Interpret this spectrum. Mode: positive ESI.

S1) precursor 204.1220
158.1168,100 [C8H16NO2+ loss of CH2O2]
186.1110,21 [C9H16NO3+ loss of H2O]
159.1281,18
104.0404,14
156.9940,10
Assignment: The ion is C9H18NO4+. (p = 0.97). RT = 157 s

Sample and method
Organism or sample type: Homo sapiens
Acquired on: maXis
Study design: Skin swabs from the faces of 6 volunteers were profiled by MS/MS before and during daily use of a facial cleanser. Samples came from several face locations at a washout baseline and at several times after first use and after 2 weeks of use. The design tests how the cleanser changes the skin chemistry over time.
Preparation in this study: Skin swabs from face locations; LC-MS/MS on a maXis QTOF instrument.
Time: day 14, 84 hours after use
Material: facial skin swab
Treatment: Colgate facial cleanser
Data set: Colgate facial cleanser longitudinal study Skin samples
Keywords: Facial cleanser, skin, temporal
